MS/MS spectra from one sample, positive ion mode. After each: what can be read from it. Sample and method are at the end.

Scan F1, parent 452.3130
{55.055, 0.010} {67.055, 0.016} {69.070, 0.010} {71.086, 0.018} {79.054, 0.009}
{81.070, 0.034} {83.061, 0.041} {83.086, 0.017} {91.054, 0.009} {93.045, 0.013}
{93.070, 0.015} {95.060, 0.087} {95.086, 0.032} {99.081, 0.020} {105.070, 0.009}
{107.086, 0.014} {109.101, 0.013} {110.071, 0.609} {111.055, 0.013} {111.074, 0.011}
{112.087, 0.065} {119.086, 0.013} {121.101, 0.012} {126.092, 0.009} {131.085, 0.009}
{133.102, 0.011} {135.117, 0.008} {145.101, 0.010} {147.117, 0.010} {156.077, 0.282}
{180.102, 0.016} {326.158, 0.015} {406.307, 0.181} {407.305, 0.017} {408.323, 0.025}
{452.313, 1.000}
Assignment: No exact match. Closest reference: His-CA, CC(CCC(=O)NC(Cc1c[nH]cn1)C(=O)O)C1CCC2C3C(O)CC4CC(O)CCC4(C)C3CC(O)C12C ([M+H-H2O]+ 528.3432), shifted by -76.0313 (-C6H4). (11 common, 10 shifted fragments) Ion formula C24H42N3O5+. The scaffold is a hypothesis. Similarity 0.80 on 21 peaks. Retention time: 3.4 min.
Assigned peaks: 55.055 C4H7+; 67.055 C5H7+; 69.070 C5H9+; 71.086 C5H11+; 79.054 C6H7+; 81.070 C6H9+; 83.061 C4H7N2+; 83.086 C6H11+; 93.045 C5H5N2+; 93.070 C7H9+; 95.060 C5H7N2+; 95.086 C7H11+; 105.070 C8H9+; 107.086 C8H11+; 109.101 C8H13+; 110.071 C5H8N3+; 112.087 C5H10N3+; 119.086 C9H11+; 131.085 C10H11+; 135.117 C10H15+; 145.101 C11H13+; 147.117 C11H15+; 156.077 C6H10N3O2+; 452.313 C24H42N3O5+ precursor

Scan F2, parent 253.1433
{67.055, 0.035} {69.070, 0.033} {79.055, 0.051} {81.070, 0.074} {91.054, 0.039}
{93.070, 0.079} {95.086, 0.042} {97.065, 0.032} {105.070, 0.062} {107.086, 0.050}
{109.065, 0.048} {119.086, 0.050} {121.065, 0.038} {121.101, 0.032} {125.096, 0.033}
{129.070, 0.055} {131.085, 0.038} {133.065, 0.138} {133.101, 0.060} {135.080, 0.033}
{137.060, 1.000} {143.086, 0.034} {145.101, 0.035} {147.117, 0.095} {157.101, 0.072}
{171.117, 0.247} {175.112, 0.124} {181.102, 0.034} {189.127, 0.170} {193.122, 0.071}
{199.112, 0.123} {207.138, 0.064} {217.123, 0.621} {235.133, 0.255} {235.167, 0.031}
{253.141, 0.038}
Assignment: C14H21O4+; most likely C14H20O4 as [M+H]+. No structure assigned. Retention time: 3.5 min.
Assigned peaks: 79.055 C6H7+ (loss of C8H14O4); 81.070 C6H9+ (loss of C8H12O4); 93.070 C7H9+ (loss of C7H12O4); 95.086 C7H11+ (loss of C7H10O4); 105.070 C8H9+ (loss of C6H12O4); 107.086 C8H11+ (loss of C6H10O4); 109.065 C7H9O+ (loss of C7H12O3); 119.086 C9H11+ (loss of C5H10O4); 129.070 C10H9+ (loss of C4H12O4); 133.065 C9H9O+ (loss of C5H12O3); 137.060 C8H9O2+ (loss of C6H12O2); 147.117 C11H15+ (loss of C3H6O4); 157.101 C12H13+ (loss of C2H8O4); 171.117 C13H15+ (loss of CH6O4); 175.112 C12H15O+ (loss of C2H6O3); 189.127 C13H17O+ (loss of CH2O2 + H2O); 193.122 C12H17O2+ (loss of C2H4O2); 199.112 C14H15O+ (loss of 3 H2O); 207.138 C13H19O2+ (loss of CH2O2); 217.123 C14H17O2+ (loss of 2 H2O); 235.133 C14H19O3+ (loss of H2O); 253.141 C14H21O4+ precursor

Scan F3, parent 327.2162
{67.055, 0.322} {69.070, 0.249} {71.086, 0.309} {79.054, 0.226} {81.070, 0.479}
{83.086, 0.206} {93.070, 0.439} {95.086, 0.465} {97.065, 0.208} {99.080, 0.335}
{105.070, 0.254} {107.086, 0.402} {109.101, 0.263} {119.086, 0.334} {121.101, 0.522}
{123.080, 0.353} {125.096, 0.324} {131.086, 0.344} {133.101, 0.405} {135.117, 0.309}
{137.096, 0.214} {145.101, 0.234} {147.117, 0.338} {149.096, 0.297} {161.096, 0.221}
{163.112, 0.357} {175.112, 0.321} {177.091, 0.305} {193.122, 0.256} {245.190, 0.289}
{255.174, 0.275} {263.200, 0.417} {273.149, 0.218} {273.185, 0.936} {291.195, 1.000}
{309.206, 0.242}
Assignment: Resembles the [M+H-H2O]+ spectrum of FA 18:2;O3 (m/z 311.2217); the precursor differs by +O. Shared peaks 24, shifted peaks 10. That gives C18H31O5+. The scaffold is a hypothesis. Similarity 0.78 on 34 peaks. Retention time: 3.6 min.
Assigned peaks: 67.055 C5H7+; 69.070 C5H9+; 79.054 C6H7+; 81.070 C6H9+; 83.086 C6H11+; 93.070 C7H9+; 95.086 C7H11+; 97.065 C6H9O+; 99.080 C6H11O+; 105.070 C8H9+; 107.086 C8H11+; 109.101 C8H13+; 119.086 C9H11+; 123.080 C8H11O+; 125.096 C8H13O+; 131.086 C10H11+ (loss of C8H20O5); 135.117 C10H15+ (loss of C8H16O5); 137.096 C9H13O+ (loss of C9H18O4); 145.101 C11H13+ (loss of C7H18O5); 147.117 C11H15+ (loss of C7H16O5); 149.096 C10H13O+ (loss of C8H18O4); 161.096 C11H13O+ (loss of C7H18O4); 163.112 C11H15O+ (loss of C7H16O4); 175.112 C12H15O+ (loss of C6H16O4); 193.122 C12H17O2+ (loss of C6H14O3); 245.190 C17H25O+ (loss of CH6O4); 255.174 C18H23O+ (loss of H8O4); 273.185 C18H25O2+ (loss of 3 H2O); 291.195 C18H27O3+ (loss of 2 H2O); 309.206 C18H29O4+ (loss of H2O)

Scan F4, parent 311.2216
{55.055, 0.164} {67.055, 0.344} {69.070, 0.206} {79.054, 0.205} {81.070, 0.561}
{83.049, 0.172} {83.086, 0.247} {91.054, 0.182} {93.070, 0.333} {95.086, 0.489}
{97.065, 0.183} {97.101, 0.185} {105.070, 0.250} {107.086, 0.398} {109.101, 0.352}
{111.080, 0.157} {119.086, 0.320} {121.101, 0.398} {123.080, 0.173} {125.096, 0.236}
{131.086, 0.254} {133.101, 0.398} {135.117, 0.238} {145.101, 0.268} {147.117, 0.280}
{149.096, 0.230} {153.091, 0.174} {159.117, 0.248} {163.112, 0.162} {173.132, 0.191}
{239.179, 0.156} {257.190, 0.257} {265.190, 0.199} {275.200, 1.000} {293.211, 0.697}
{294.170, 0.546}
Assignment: The ion is C18H31O4+. Class: Fatty Acyls. Retention time: 3.6 min.
Assigned peaks: 55.055 C4H7+; 67.055 C5H7+; 69.070 C5H9+; 79.054 C6H7+; 81.070 C6H9+; 83.049 C5H7O+; 83.086 C6H11+; 91.054 C7H7+; 93.070 C7H9+; 95.086 C7H11+; 97.065 C6H9O+; 97.101 C7H13+; 105.070 C8H9+; 107.086 C8H11+; 109.101 C8H13+; 111.080 C7H11O+; 119.086 C9H11+ (loss of C9H20O4); 123.080 C8H11O+ (loss of C10H20O3); 125.096 C8H13O+ (loss of C10H18O3); 131.086 C10H11+ (loss of C8H20O4); 135.117 C10H15+ (loss of C8H16O4); 145.101 C11H13+ (loss of C7H18O4); 147.117 C11H15+ (loss of C7H16O4); 149.096 C10H13O+ (loss of C8H18O3); 153.091 C9H13O2+ (loss of C9H18O2); 159.117 C12H15+ (loss of C6H16O4); 163.112 C11H15O+ (loss of C7H16O3); 239.179 C18H23+ (loss of H8O4); 257.190 C18H25O+ (loss of 3 H2O); 275.200 C18H27O2+ (loss of 2 H2O); 293.211 C18H29O3+ (loss of H2O)

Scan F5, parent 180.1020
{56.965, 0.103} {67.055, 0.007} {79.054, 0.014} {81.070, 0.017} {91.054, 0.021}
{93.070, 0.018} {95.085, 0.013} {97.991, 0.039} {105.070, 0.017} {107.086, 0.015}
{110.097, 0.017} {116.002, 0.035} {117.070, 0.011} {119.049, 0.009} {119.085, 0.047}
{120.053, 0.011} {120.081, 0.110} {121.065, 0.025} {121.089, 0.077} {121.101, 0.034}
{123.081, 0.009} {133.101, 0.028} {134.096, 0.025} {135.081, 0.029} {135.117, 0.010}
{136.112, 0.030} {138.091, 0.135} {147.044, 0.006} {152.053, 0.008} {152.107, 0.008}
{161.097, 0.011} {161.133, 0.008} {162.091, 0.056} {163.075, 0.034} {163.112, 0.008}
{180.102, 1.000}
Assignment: The ion is C10H14NO2+. May be an in-source fragment. Retention time: 3.6 min.
Assigned peaks: 67.055 C5H7+ (loss of C5H7NO2); 79.054 C6H7+ (loss of C4H7NO2); 81.070 C6H9+ (loss of C4H5NO2); 91.054 C7H7+ (loss of C3H7NO2); 93.070 C7H9+ (loss of C3H5NO2); 95.085 C7H11+ (loss of C3H3NO2); 105.070 C8H9+ (loss of C2H5NO2); 107.086 C8H11+ (loss of C2H3NO2); 110.097 C7H12N+ (loss of C3H2O2); 117.070 C9H9+ (loss of CH5NO2); 119.049 C8H7O+ (loss of C2H7NO); 119.085 C9H11+ (loss of CH3NO2); 120.081 C8H10N+ (loss of C2H4O2); 121.065 C8H9O+ (loss of C2H5NO); 123.081 C8H11O+ (loss of C2H3NO); 134.096 C9H12N+ (loss of CH2O2); 135.081 C9H11O+ (loss of CH3NO); 136.112 C9H14N+ (loss of CO2); 138.091 C8H12NO+ (loss of C2H2O); 152.107 C9H14NO+ (loss of CO); 162.091 C10H12NO+ (loss of H2O); 163.075 C10H11O2+ (loss of NH3); 180.102 C10H14NO2+ precursor

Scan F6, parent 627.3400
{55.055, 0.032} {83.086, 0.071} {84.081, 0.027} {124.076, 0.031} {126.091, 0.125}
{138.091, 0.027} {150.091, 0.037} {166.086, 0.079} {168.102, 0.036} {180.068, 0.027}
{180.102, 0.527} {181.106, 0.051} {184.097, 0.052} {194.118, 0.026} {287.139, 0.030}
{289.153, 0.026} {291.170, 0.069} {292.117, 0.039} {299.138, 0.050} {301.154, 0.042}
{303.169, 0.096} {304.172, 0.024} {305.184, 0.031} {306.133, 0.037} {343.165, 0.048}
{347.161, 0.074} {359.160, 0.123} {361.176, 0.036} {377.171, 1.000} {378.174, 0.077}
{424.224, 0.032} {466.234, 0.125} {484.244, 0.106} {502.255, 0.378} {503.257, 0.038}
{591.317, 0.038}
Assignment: C33H47N4O8+; most likely C33H46N4O8 as [M+H]+. No structure assigned. Class: Tetrapyrroles and derivatives. Retention time: 3.6 min.
Assigned peaks: 83.086 C6H11+; 126.091 C7H12NO+; 166.086 C9H12NO2+; 180.102 C10H14NO2+; 184.097 C9H14NO3+; 291.170 C16H23N2O3+; 299.138 C17H19N2O3+; 301.154 C17H21N2O3+; 303.169 C17H23N2O3+; 343.165 C19H23N2O4+; 347.161 C18H23N2O5+; 359.160 C19H23N2O5+; 377.171 C19H25N2O6+; 466.234 C26H32N3O5+ (loss of C7H15NO3); 484.244 C26H34N3O6+ (loss of C7H13NO2); 502.255 C26H36N3O7+ (loss of C7H11NO)

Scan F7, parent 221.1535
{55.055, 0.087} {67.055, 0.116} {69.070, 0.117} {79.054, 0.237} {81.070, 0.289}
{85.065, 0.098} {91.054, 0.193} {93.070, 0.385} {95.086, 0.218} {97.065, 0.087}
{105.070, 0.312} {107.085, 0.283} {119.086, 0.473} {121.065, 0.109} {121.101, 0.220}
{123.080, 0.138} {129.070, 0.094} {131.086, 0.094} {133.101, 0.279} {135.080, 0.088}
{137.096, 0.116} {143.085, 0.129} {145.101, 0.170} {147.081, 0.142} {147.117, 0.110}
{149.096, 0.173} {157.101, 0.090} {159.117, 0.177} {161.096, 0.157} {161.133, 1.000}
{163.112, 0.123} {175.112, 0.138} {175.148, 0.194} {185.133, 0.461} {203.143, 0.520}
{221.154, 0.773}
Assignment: Level 3: related to the [M+H-H2O]+ ion of Walleminone, C=C1CC(O)C(O)C(C)C(=O)CC2C1CC2(C)C, with -CH2 (-14.0157 Da). 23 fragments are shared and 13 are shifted. Ion formula C14H21O2+. The scaffold is a hypothesis. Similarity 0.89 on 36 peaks. Retention time: 3.7 min.
Assigned peaks: 55.055 C4H7+ (loss of C10H14O2); 67.055 C5H7+ (loss of C9H14O2); 69.070 C5H9+ (loss of C9H12O2); 79.054 C6H7+ (loss of C8H14O2); 81.070 C6H9+ (loss of C8H12O2); 91.054 C7H7+ (loss of C7H14O2); 93.070 C7H9+ (loss of C7H12O2); 95.086 C7H11+ (loss of C7H10O2); 97.065 C6H9O+ (loss of C8H12O); 105.070 C8H9+ (loss of C6H12O2); 107.085 C8H11+ (loss of C6H10O2); 119.086 C9H11+ (loss of C5H10O2); 121.065 C8H9O+ (loss of C6H12O); 123.080 C8H11O+ (loss of C6H10O); 131.086 C10H11+ (loss of C4H10O2); 135.080 C9H11O+ (loss of C5H10O); 137.096 C9H13O+ (loss of C5H8O); 143.085 C11H11+ (loss of C3H10O2); 145.101 C11H13+ (loss of C3H8O2); 147.081 C10H11O+ (loss of C4H10O); 147.117 C11H15+ (loss of C3H6O2); 149.096 C10H13O+ (loss of C4H8O); 157.101 C12H13+ (loss of C2H8O2); 159.117 C12H15+ (loss of C2H6O2); 161.096 C11H13O+ (loss of C3H8O); 161.133 C12H17+ (loss of C2H4O2); 163.112 C11H15O+ (loss of C3H6O); 175.112 C12H15O+ (loss of C2H6O); 175.148 C13H19+ (loss of CH2O2); 185.133 C14H17+ (loss of 2 H2O); 203.143 C14H19O+ (loss of H2O); 221.154 C14H21O2+ precursor

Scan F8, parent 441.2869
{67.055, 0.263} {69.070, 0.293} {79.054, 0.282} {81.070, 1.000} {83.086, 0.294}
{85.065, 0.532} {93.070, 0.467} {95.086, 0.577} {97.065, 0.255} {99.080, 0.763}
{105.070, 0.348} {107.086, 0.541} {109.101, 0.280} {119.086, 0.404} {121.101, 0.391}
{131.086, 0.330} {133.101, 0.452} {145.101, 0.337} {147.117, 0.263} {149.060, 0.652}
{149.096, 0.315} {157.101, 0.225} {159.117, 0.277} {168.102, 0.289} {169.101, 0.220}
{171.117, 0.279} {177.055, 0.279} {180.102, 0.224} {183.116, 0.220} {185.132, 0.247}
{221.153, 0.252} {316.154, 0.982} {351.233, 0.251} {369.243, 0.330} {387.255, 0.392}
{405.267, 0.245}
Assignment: Formula only (level 4): C24H40O7, [M+H]+. Retention time: 3.7 min.
Assigned peaks: 67.055 C5H7+; 69.070 C5H9+; 79.054 C6H7+; 81.070 C6H9+; 83.086 C6H11+; 85.065 C5H9O+; 93.070 C7H9+; 95.086 C7H11+; 97.065 C6H9O+; 99.080 C6H11O+; 105.070 C8H9+; 107.086 C8H11+; 109.101 C8H13+; 119.086 C9H11+; 131.086 C10H11+; 145.101 C11H13+; 147.117 C11H15+; 149.060 C9H9O2+; 149.096 C10H13O+; 157.101 C12H13+; 159.117 C12H15+; 169.101 C13H13+; 171.117 C13H15+; 177.055 C10H9O3+; 183.116 C14H15+; 185.132 C14H17+; 221.153 C14H21O2+; 316.154 C15H24O7+•; 351.233 C24H31O2+ (loss of H10O5); 369.243 C24H33O3+ (loss of H8O4); 387.255 C24H35O4+ (loss of 3 H2O); 405.267 C24H37O5+ (loss of 2 H2O)

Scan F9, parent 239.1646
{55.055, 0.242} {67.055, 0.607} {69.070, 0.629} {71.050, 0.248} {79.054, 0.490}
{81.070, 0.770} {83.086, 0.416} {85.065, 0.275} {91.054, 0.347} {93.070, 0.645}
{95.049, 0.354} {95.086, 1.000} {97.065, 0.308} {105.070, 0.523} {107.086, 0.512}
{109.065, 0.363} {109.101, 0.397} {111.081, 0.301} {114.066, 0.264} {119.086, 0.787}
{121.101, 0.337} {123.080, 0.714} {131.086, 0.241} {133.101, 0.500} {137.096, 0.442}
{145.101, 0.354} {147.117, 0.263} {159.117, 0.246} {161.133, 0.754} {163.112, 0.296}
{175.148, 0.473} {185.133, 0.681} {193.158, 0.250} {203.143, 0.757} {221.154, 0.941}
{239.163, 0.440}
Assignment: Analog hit: FA 18:2;O3 | [M+H-2H2O]+ | delta -54.0470 | -C4H6. 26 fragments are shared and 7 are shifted. Ion formula C14H23O3+. The formula is firmer than the structure. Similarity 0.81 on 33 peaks. Retention time: 3.7 min.
Assigned peaks: 55.055 C4H7+ (loss of C10H16O3); 67.055 C5H7+ (loss of C9H16O3); 69.070 C5H9+ (loss of C9H14O3); 71.050 C4H7O+ (loss of C10H16O2); 79.054 C6H7+ (loss of C8H16O3); 81.070 C6H9+ (loss of C8H14O3); 83.086 C6H11+ (loss of C8H12O3); 91.054 C7H7+ (loss of C7H16O3); 93.070 C7H9+ (loss of C7H14O3); 95.049 C6H7O+ (loss of C8H16O2); 95.086 C7H11+ (loss of C7H12O3); 97.065 C6H9O+ (loss of C8H14O2); 105.070 C8H9+ (loss of C6H14O3); 107.086 C8H11+ (loss of C6H12O3); 109.065 C7H9O+ (loss of C7H14O2); 109.101 C8H13+ (loss of C6H10O3); 119.086 C9H11+ (loss of C5H12O3); 123.080 C8H11O+ (loss of C6H12O2); 131.086 C10H11+ (loss of C4H12O3); 137.096 C9H13O+ (loss of C5H10O2); 145.101 C11H13+ (loss of C3H10O3); 147.117 C11H15+ (loss of C3H8O3); 159.117 C12H15+ (loss of C2H8O3); 161.133 C12H17+ (loss of C2H6O3); 163.112 C11H15O+ (loss of C3H8O2); 175.148 C13H19+ (loss of CH2O2 + H2O); 185.133 C14H17+ (loss of 3 H2O); 193.158 C13H21O+ (loss of CH2O2); 203.143 C14H19O+ (loss of 2 H2O); 221.154 C14H21O2+ (loss of H2O); 239.163 C14H23O3+ precursor

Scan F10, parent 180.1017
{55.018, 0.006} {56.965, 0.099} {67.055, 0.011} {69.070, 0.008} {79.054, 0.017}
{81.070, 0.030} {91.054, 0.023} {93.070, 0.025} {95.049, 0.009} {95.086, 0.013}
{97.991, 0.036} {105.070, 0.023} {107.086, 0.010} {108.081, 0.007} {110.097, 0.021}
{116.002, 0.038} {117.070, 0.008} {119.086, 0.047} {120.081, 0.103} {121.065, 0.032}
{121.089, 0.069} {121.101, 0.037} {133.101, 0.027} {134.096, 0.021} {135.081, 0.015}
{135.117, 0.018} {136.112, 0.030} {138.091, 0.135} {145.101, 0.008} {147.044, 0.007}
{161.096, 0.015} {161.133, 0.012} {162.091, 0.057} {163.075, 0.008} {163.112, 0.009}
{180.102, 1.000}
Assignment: The ion is C10H14NO2+. Retention time: 3.8 min.
Assigned peaks: 55.018 C3H3O+ (loss of C7H11NO); 67.055 C5H7+ (loss of C5H7NO2); 69.070 C5H9+ (loss of C5H5NO2); 79.054 C6H7+ (loss of C4H7NO2); 81.070 C6H9+ (loss of C4H5NO2); 91.054 C7H7+ (loss of C3H7NO2); 93.070 C7H9+ (loss of C3H5NO2); 95.049 C6H7O+ (loss of C4H7NO); 95.086 C7H11+ (loss of C3H3NO2); 105.070 C8H9+ (loss of C2H5NO2); 107.086 C8H11+ (loss of C2H3NO2); 108.081 C7H10N+ (loss of C3H4O2); 110.097 C7H12N+ (loss of C3H2O2); 117.070 C9H9+ (loss of CH5NO2); 119.086 C9H11+ (loss of CH3NO2); 120.081 C8H10N+ (loss of C2H4O2); 121.065 C8H9O+ (loss of C2H5NO); 134.096 C9H12N+ (loss of CH2O2); 135.081 C9H11O+ (loss of CH3NO); 136.112 C9H14N+ (loss of CO2); 138.091 C8H12NO+ (loss of C2H2O); 162.091 C10H12NO+ (loss of H2O); 163.075 C10H11O2+ (loss of NH3); 180.102 C10H14NO2+ precursor

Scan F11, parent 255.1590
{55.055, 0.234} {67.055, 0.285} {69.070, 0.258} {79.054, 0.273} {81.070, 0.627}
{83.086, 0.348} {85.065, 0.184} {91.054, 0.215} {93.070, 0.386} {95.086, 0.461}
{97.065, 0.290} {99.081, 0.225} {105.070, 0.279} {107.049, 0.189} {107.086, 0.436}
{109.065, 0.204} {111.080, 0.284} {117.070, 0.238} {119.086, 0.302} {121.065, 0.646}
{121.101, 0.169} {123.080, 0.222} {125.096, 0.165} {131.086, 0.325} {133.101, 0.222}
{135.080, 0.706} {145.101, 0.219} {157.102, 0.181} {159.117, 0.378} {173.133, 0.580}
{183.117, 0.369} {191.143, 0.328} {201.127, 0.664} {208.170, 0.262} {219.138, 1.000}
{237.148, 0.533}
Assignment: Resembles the [M+H-H2O]+ spectrum of FA 18:2;O3 (m/z 311.2217); the precursor differs by -C4H8. (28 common, 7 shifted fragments) Ion formula C14H23O4+. The scaffold is a hypothesis. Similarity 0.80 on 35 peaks. Retention time: 3.8 min.
Assigned peaks: 55.055 C4H7+; 67.055 C5H7+ (loss of C9H16O4); 69.070 C5H9+ (loss of C9H14O4); 79.054 C6H7+ (loss of C8H16O4); 81.070 C6H9+ (loss of C8H14O4); 83.086 C6H11+ (loss of C8H12O4); 91.054 C7H7+ (loss of C7H16O4); 93.070 C7H9+ (loss of C7H14O4); 95.086 C7H11+ (loss of C7H12O4); 97.065 C6H9O+ (loss of C8H14O3); 105.070 C8H9+ (loss of C6H14O4); 107.049 C7H7O+ (loss of C7H16O3); 107.086 C8H11+ (loss of C6H12O4); 109.065 C7H9O+ (loss of C7H14O3); 111.080 C7H11O+ (loss of C7H12O3); 117.070 C9H9+ (loss of C5H14O4); 119.086 C9H11+ (loss of C5H12O4); 121.065 C8H9O+ (loss of C6H14O3); 123.080 C8H11O+ (loss of C6H12O3); 125.096 C8H13O+ (loss of C6H10O3); 131.086 C10H11+ (loss of C4H12O4); 135.080 C9H11O+ (loss of C5H12O3); 145.101 C11H13+ (loss of C3H10O4); 159.117 C12H15+ (loss of C2H8O4); 173.133 C13H17+ (loss of CH6O4); 183.117 C14H15+ (loss of H8O4); 201.127 C14H17O+ (loss of 3 H2O); 219.138 C14H19O2+ (loss of 2 H2O); 237.148 C14H21O3+ (loss of H2O)

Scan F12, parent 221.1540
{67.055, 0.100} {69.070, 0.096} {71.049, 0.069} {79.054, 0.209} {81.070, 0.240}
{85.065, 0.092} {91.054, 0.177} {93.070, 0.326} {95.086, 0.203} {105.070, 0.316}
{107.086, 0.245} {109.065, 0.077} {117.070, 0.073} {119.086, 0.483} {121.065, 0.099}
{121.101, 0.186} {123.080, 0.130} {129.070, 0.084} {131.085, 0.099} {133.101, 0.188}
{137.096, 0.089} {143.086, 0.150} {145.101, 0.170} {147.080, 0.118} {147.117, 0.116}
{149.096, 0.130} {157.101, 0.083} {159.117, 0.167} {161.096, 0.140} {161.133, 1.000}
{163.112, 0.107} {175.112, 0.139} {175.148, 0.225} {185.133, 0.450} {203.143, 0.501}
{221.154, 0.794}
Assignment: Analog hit: Walleminone | C=C1CC(O)C(O)C(C)C(=O)CC2C1CC2(C)C | [M+H-H2O]+ | delta -14.0157 | -CH2. (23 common, 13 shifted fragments) That gives C14H21O2+. Treat the relationship as a lead only. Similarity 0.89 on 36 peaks. Retention time: 3.8 min.
Assigned peaks: 67.055 C5H7+ (loss of C9H14O2); 69.070 C5H9+ (loss of C9H12O2); 79.054 C6H7+ (loss of C8H14O2); 81.070 C6H9+ (loss of C8H12O2); 91.054 C7H7+ (loss of C7H14O2); 93.070 C7H9+ (loss of C7H12O2); 95.086 C7H11+ (loss of C7H10O2); 105.070 C8H9+ (loss of C6H12O2); 107.086 C8H11+ (loss of C6H10O2); 109.065 C7H9O+ (loss of C7H12O); 117.070 C9H9+ (loss of C5H12O2); 119.086 C9H11+ (loss of C5H10O2); 121.065 C8H9O+ (loss of C6H12O); 123.080 C8H11O+ (loss of C6H10O); 131.085 C10H11+ (loss of C4H10O2); 137.096 C9H13O+ (loss of C5H8O); 143.086 C11H11+ (loss of C3H10O2); 145.101 C11H13+ (loss of C3H8O2); 147.080 C10H11O+ (loss of C4H10O); 147.117 C11H15+ (loss of C3H6O2); 149.096 C10H13O+ (loss of C4H8O); 157.101 C12H13+ (loss of C2H8O2); 159.117 C12H15+ (loss of C2H6O2); 161.096 C11H13O+ (loss of C3H8O); 161.133 C12H17+ (loss of C2H4O2); 163.112 C11H15O+ (loss of C3H6O); 175.112 C12H15O+ (loss of C2H6O); 175.148 C13H19+ (loss of CH2O2); 185.133 C14H17+ (loss of 2 H2O); 203.143 C14H19O+ (loss of H2O); 221.154 C14H21O2+ precursor

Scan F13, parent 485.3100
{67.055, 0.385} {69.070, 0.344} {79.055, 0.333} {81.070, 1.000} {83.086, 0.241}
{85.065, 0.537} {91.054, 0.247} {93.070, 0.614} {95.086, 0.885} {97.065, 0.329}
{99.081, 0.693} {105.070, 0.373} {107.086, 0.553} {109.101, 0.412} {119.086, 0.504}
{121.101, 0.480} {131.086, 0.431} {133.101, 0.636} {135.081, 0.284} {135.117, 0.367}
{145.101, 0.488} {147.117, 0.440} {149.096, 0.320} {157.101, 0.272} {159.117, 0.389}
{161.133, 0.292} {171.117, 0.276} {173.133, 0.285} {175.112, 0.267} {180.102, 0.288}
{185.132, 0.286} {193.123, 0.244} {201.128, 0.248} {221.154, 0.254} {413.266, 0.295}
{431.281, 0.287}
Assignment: C26H45O8+; most likely C26H44O8 as [M+H]+. No structure assigned. Retention time: 3.9 min.
Assigned peaks: 67.055 C5H7+; 69.070 C5H9+; 79.055 C6H7+; 81.070 C6H9+; 83.086 C6H11+; 85.065 C5H9O+; 91.054 C7H7+; 93.070 C7H9+; 95.086 C7H11+; 97.065 C6H9O+; 99.081 C6H11O+; 105.070 C8H9+; 107.086 C8H11+; 109.101 C8H13+; 119.086 C9H11+; 131.086 C10H11+; 135.081 C9H11O+; 135.117 C10H15+; 145.101 C11H13+; 147.117 C11H15+; 149.096 C10H13O+; 157.101 C12H13+; 159.117 C12H15+; 161.133 C12H17+; 171.117 C13H15+; 173.133 C13H17+; 175.112 C12H15O+; 185.132 C14H17+; 193.123 C12H17O2+; 201.128 C14H17O+; 221.154 C14H21O2+; 431.281 C26H39O5+ (loss of 3 H2O)

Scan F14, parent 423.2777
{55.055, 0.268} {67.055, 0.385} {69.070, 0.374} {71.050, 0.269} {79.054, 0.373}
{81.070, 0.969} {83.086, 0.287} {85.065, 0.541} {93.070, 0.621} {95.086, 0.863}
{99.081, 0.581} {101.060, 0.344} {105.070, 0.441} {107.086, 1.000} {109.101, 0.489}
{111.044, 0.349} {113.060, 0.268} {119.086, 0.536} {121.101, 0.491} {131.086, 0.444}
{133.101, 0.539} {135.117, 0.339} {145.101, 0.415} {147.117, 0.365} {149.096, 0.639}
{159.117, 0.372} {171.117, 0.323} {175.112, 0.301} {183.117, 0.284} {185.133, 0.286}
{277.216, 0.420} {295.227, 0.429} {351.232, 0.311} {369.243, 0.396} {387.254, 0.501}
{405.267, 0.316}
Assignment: The ion is C24H39O6+. Retention time: 3.9 min.
Assigned peaks: 55.055 C4H7+; 67.055 C5H7+; 69.070 C5H9+; 71.050 C4H7O+; 79.054 C6H7+; 81.070 C6H9+; 83.086 C6H11+; 85.065 C5H9O+; 93.070 C7H9+; 95.086 C7H11+; 99.081 C6H11O+; 101.060 C5H9O2+; 105.070 C8H9+; 107.086 C8H11+; 109.101 C8H13+; 111.044 C6H7O2+; 113.060 C6H9O2+; 119.086 C9H11+; 131.086 C10H11+; 135.117 C10H15+; 145.101 C11H13+; 147.117 C11H15+; 149.096 C10H13O+; 159.117 C12H15+; 171.117 C13H15+; 175.112 C12H15O+; 183.117 C14H15+; 185.133 C14H17+; 277.216 C18H29O2+ (loss of C6H10O4); 295.227 C18H31O3+ (loss of C6H8O3); 351.232 C24H31O2+ (loss of H8O4); 369.243 C24H33O3+ (loss of 3 H2O); 387.254 C24H35O4+ (loss of 2 H2O)

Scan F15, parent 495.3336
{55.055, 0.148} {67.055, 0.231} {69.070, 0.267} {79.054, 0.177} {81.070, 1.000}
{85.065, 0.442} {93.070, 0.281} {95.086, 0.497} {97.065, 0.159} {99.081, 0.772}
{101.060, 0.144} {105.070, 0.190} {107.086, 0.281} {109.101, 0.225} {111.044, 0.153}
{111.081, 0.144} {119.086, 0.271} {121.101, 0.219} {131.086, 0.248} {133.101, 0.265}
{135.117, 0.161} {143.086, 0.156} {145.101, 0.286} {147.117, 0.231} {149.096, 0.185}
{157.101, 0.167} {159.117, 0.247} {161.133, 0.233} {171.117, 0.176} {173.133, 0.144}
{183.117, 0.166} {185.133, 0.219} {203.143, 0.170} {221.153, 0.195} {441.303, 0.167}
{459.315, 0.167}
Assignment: The ion is C28H47O7+. Retention time: 3.9 min.
Assigned peaks: 55.055 C4H7+; 67.055 C5H7+; 69.070 C5H9+; 79.054 C6H7+; 81.070 C6H9+; 85.065 C5H9O+; 93.070 C7H9+; 95.086 C7H11+; 97.065 C6H9O+; 99.081 C6H11O+; 101.060 C5H9O2+; 105.070 C8H9+; 107.086 C8H11+; 109.101 C8H13+; 111.044 C6H7O2+; 111.081 C7H11O+; 119.086 C9H11+; 131.086 C10H11+; 135.117 C10H15+; 143.086 C11H11+; 145.101 C11H13+; 147.117 C11H15+; 149.096 C10H13O+; 157.101 C12H13+; 159.117 C12H15+; 161.133 C12H17+; 171.117 C13H15+; 173.133 C13H17+; 183.117 C14H15+; 185.133 C14H17+; 203.143 C14H19O+; 221.153 C14H21O2+; 441.303 C28H41O4+ (loss of 3 H2O)
Possible structures for C28H46O7 [M+H]+ (probability): Pladienolide A, CCC(O)C(C)C1OC1CC(C)C=CC=C(C)C1OC(=O)CC(O)CCC(C)(O)C(O)C=CC1C, p=0.10; CCC(O)C(C)C1OC1CC(C)C=CC=CC1OC(=O)C(C)C(O)CCC(C)(O)C(O)C=CC1C, p=0.07; CCC(O)C(C)C1OC1CC(C)(O)C=CC=C(C)C1OC(=O)CC(O)CCC(C)(O)CC=CC1C, p=0.04; CCC(O)C(C)C1OC1CC(C)C=CC=C(C)C1OC(=O)CC(O)CCC(C)(O)CCC(=O)C1C, p=0.03; something else, p=0.76

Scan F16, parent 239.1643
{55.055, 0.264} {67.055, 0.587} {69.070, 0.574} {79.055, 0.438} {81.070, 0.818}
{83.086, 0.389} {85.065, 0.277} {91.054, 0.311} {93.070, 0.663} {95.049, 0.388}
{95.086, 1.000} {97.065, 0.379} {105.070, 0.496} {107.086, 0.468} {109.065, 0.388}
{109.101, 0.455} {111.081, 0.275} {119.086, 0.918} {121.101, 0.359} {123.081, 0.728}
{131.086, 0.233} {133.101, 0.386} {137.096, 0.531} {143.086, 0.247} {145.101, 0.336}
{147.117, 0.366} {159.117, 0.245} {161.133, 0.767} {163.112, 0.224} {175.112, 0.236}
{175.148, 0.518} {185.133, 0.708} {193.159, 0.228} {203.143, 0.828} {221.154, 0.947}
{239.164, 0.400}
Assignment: Level 3: related to the [M+H-H2O]+ ion of 5-hydroxyculmorin, CC1(C)C(O)CCC2(C)C3C(O)CC2(C)C(O)C31, with +O -CH2 (+1.9793 Da). (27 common, 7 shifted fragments) Ion formula C14H23O3+. The scaffold is a hypothesis. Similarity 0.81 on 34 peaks. Retention time: 4.0 min.
Assigned peaks: 67.055 C5H7+ (loss of C9H16O3); 69.070 C5H9+ (loss of C9H14O3); 79.055 C6H7+ (loss of C8H16O3); 81.070 C6H9+ (loss of C8H14O3); 83.086 C6H11+ (loss of C8H12O3); 85.065 C5H9O+ (loss of C9H14O2); 91.054 C7H7+ (loss of C7H16O3); 93.070 C7H9+ (loss of C7H14O3); 95.049 C6H7O+ (loss of C8H16O2); 95.086 C7H11+ (loss of C7H12O3); 97.065 C6H9O+ (loss of C8H14O2); 105.070 C8H9+ (loss of C6H14O3); 107.086 C8H11+ (loss of C6H12O3); 109.065 C7H9O+ (loss of C7H14O2); 109.101 C8H13+ (loss of C6H10O3); 111.081 C7H11O+ (loss of C7H12O2); 119.086 C9H11+ (loss of C5H12O3); 123.081 C8H11O+ (loss of C6H12O2); 131.086 C10H11+ (loss of C4H12O3); 137.096 C9H13O+ (loss of C5H10O2); 145.101 C11H13+ (loss of C3H10O3); 147.117 C11H15+ (loss of C3H8O3); 159.117 C12H15+ (loss of C2H8O3); 161.133 C12H17+ (loss of C2H6O3); 163.112 C11H15O+ (loss of C3H8O2); 175.112 C12H15O+ (loss of C2H8O2); 175.148 C13H19+ (loss of CH2O2 + H2O); 193.159 C13H21O+ (loss of CH2O2); 203.143 C14H19O+ (loss of 2 H2O); 221.154 C14H21O2+ (loss of H2O); 239.164 C14H23O3+ precursor

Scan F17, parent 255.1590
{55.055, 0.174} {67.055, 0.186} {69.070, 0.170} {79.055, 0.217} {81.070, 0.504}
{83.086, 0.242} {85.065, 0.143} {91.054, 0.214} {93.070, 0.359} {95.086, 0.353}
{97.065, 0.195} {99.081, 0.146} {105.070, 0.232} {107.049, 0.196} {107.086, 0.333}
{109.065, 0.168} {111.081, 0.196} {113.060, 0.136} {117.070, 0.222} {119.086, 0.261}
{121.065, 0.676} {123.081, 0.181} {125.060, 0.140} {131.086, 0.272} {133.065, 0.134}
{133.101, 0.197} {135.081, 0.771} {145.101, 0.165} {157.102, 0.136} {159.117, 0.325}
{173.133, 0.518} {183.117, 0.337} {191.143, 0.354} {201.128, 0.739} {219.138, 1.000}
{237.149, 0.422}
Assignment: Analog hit: FA 18:2;O3 | [M+H-H2O]+ | delta -56.0626 | -C4H8. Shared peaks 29, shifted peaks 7. Ion formula C14H23O4+. The scaffold is a hypothesis. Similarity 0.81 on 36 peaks. Retention time: 4.0 min.
Assigned peaks: 55.055 C4H7+; 67.055 C5H7+ (loss of C9H16O4); 69.070 C5H9+ (loss of C9H14O4); 79.055 C6H7+ (loss of C8H16O4); 81.070 C6H9+ (loss of C8H14O4); 83.086 C6H11+ (loss of C8H12O4); 91.054 C7H7+ (loss of C7H16O4); 93.070 C7H9+ (loss of C7H14O4); 95.086 C7H11+ (loss of C7H12O4); 97.065 C6H9O+ (loss of C8H14O3); 105.070 C8H9+ (loss of C6H14O4); 107.049 C7H7O+ (loss of C7H16O3); 107.086 C8H11+ (loss of C6H12O4); 109.065 C7H9O+ (loss of C7H14O3); 111.081 C7H11O+ (loss of C7H12O3); 117.070 C9H9+ (loss of C5H14O4); 119.086 C9H11+ (loss of C5H12O4); 121.065 C8H9O+ (loss of C6H14O3); 123.081 C8H11O+ (loss of C6H12O3); 131.086 C10H11+ (loss of C4H12O4); 135.081 C9H11O+ (loss of C5H12O3); 145.101 C11H13+ (loss of C3H10O4); 159.117 C12H15+ (loss of C2H8O4); 173.133 C13H17+ (loss of CH6O4); 183.117 C14H15+ (loss of H8O4); 201.128 C14H17O+ (loss of 3 H2O); 219.138 C14H19O2+ (loss of 2 H2O); 237.149 C14H21O3+ (loss of H2O)

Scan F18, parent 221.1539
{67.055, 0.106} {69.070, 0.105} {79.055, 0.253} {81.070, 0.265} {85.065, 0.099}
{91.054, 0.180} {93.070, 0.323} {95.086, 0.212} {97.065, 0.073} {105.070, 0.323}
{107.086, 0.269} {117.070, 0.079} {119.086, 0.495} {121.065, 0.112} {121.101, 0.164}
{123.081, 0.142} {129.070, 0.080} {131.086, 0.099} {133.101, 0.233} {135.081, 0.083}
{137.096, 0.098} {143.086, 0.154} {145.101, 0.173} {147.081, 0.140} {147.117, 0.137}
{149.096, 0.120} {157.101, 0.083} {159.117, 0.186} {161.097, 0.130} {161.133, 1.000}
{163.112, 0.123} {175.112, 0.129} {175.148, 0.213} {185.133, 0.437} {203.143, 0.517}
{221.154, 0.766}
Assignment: Level 3: related to the [M+H-H2O]+ ion of Walleminone, C=C1CC(O)C(O)C(C)C(=O)CC2C1CC2(C)C, with -CH2 (-14.0157 Da). 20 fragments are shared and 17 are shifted. Ion formula C14H21O2+. The scaffold is a hypothesis. May be an in-source fragment of F16. Retention time: 4.0 min.
Assigned peaks: 67.055 C5H7+ (loss of C9H14O2); 69.070 C5H9+ (loss of C9H12O2); 79.055 C6H7+ (loss of C8H14O2); 81.070 C6H9+ (loss of C8H12O2); 91.054 C7H7+ (loss of C7H14O2); 93.070 C7H9+ (loss of C7H12O2); 95.086 C7H11+ (loss of C7H10O2); 97.065 C6H9O+ (loss of C8H12O); 105.070 C8H9+ (loss of C6H12O2); 107.086 C8H11+ (loss of C6H10O2); 117.070 C9H9+ (loss of C5H12O2); 119.086 C9H11+ (loss of C5H10O2); 121.065 C8H9O+ (loss of C6H12O); 123.081 C8H11O+ (loss of C6H10O); 131.086 C10H11+ (loss of C4H10O2); 135.081 C9H11O+ (loss of C5H10O); 137.096 C9H13O+ (loss of C5H8O); 143.086 C11H11+ (loss of C3H10O2); 145.101 C11H13+ (loss of C3H8O2); 147.081 C10H11O+ (loss of C4H10O); 147.117 C11H15+ (loss of C3H6O2); 149.096 C10H13O+ (loss of C4H8O); 157.101 C12H13+ (loss of C2H8O2); 159.117 C12H15+ (loss of C2H6O2); 161.097 C11H13O+ (loss of C3H8O); 161.133 C12H17+ (loss of C2H4O2); 163.112 C11H15O+ (loss of C3H6O); 175.112 C12H15O+ (loss of C2H6O); 175.148 C13H19+ (loss of CH2O2); 185.133 C14H17+ (loss of 2 H2O); 203.143 C14H19O+ (loss of H2O); 221.154 C14H21O2+ precursor

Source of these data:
Acquired on: Q Exactive
Method: C18 positive ESI, Q Exactive
Run type: blank
Title: Amerindians UrbanizationGradient
